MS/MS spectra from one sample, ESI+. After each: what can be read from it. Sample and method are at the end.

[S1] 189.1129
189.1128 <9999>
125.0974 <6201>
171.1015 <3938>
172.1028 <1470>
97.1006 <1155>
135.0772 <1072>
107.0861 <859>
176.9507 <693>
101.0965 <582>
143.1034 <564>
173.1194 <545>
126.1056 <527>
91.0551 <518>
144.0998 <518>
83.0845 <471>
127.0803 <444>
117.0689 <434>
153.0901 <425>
Ion formula C9H17O4+; adduct and structure open. Estimated probability 0.99. It comes off at 3.2 min.
Peak assignments: m/z 83.0845 C6H11+; m/z 91.0551 C7H7+ (loss of C2H10O4); m/z 97.1006 C7H13+ (loss of C2H4O4); m/z 101.0965 C6H13O+ (loss of C3H4O3); m/z 107.0861 C8H11+ (loss of CH6O4); m/z 117.0689 C9H9+ (loss of H8O4); m/z 125.0974 C8H13O+ (loss of CH2O2 + H2O); m/z 153.0901 C9H13O2+ (loss of 2 H2O); m/z 171.1015 C9H15O3+ (loss of H2O); m/z 189.1128 C9H17O4+ precursor

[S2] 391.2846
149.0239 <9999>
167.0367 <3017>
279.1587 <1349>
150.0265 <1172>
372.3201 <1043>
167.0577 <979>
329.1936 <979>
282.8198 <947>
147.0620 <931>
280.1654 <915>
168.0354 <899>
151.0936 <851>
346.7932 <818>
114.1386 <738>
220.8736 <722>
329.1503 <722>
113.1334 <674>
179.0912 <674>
Likely formula C24H38O4 ([M+H]+, ion C24H39O4+). Class: Benzene and substituted derivatives. Estimated probability 0.92. It comes off at 8.7 min.
Peak assignments: m/z 113.1334 C8H17+; m/z 149.0239 C8H5O3+; m/z 279.1587 C16H23O4+

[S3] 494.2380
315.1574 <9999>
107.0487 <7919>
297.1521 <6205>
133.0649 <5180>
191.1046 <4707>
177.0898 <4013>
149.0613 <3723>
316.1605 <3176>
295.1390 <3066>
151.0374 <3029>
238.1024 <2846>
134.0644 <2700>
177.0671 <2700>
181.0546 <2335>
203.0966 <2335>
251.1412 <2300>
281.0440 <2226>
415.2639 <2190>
Ion formula C25H36NO9+; adduct and structure open. Estimated probability 0.93. It comes off at 3.3 min.
Peak assignments: m/z 107.0487 C7H7O+; m/z 133.0649 C9H9O+; m/z 151.0374 C8H7O3+; m/z 177.0898 C11H13O2+; m/z 251.1412 C18H19O+; m/z 295.1390 C12H23O8+; m/z 297.1521 C12H25O8+; m/z 315.1574 C19H23O4+

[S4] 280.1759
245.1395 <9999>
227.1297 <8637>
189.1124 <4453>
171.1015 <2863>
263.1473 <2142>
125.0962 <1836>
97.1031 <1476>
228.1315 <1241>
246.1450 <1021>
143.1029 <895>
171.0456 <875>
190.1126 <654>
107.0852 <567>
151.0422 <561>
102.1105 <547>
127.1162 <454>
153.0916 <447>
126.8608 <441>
Likely formula C12H22O6 ([M+NH4]+, ion C12H26NO6+). Estimated probability 0.95. It comes off at 3.1 min.
Peak assignments: m/z 107.0852 C8H11+; m/z 125.0962 C8H13O+; m/z 153.0916 C9H13O2+; m/z 171.1015 C9H15O3+; m/z 189.1124 C9H17O4+ (loss of C3H9NO2); m/z 227.1297 C12H19O4+ (loss of 2 H2O + NH3); m/z 245.1395 C12H21O5+ (loss of H2O + NH3); m/z 263.1473 C12H23O6+ (loss of NH3)

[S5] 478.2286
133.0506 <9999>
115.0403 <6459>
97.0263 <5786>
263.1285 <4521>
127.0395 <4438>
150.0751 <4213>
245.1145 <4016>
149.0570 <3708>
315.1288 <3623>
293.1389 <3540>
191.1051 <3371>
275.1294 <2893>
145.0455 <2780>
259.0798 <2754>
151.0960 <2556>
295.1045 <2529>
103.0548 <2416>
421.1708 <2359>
Ion formula C21H36NO11+; adduct and structure open. Estimated probability 0.97. It comes off at 2.6 min.
Peak assignments: m/z 103.0548 C8H7+; m/z 115.0403 C5H7O3+; m/z 127.0395 C6H7O3+; m/z 133.0506 C5H9O4+; m/z 150.0751 C5H12NO4+; m/z 151.0960 C6H15O4+; m/z 191.1051 C12H15O2+; m/z 259.0798 C11H15O7+; m/z 295.1045 C11H19O9+; m/z 315.1288 C11H23O10+; m/z 421.1708 C18H29O11+ (loss of C3H7N)

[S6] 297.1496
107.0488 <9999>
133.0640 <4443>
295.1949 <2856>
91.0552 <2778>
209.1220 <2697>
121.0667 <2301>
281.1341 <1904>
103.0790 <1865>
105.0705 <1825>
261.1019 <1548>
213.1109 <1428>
Ion formula C19H21O3+; adduct and structure open. Estimated probability 0.94. It comes off at 4.5 min.
Peak assignments: m/z 91.0552 C7H7+; m/z 105.0705 C8H9+; m/z 107.0488 C7H7O+; m/z 133.0640 C9H9O+
Chance of each structure for C19H22O4 [M+H-H2O]+: Platyphyllonol, O=C(CCc1ccc(O)cc1)CC(O)CCc1ccc(O)cc1 (0.10); not listed (0.90)

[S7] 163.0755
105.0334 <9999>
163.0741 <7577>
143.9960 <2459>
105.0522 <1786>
Ion formula C10H11O2+; adduct and structure open. May be an in-source fragment. Estimated probability 0.95. It comes off at 6.1 min.
Peak assignments: m/z 105.0334 C7H5O+ (loss of C3H6O); m/z 163.0741 C10H11O2+ precursor

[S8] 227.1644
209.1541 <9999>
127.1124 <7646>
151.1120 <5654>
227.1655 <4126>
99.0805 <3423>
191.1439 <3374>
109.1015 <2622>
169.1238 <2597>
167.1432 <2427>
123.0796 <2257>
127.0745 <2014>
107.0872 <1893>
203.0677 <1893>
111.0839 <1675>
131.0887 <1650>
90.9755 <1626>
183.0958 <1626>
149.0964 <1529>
Ion formula C13H23O3+; adduct and structure open. Estimated probability 0.99. It comes off at 3.0 min.
Peak assignments: m/z 99.0805 C6H11O+; m/z 109.1015 C8H13+; m/z 123.0796 C8H11O+; m/z 127.0745 C7H11O2+; m/z 127.1124 C8H15O+; m/z 149.0964 C10H13O+ (loss of C3H10O2); m/z 151.1120 C10H15O+ (loss of C3H8O2); m/z 167.1432 C11H19O+ (loss of C2H4O2); m/z 191.1439 C13H19O+ (loss of 2 H2O); m/z 209.1541 C13H21O2+ (loss of H2O); m/z 227.1655 C13H23O3+ precursor

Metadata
Source: Homo sapiens
Acquired on: maXis
Study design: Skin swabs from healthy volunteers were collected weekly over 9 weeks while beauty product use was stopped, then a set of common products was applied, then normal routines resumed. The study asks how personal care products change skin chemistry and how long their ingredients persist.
Clinical group: healthy
Treatment: personal products resumed
Method: C18 positive ESI, maXis Q-TOF
Time: week 8
Material: skin swab, Arm
Project: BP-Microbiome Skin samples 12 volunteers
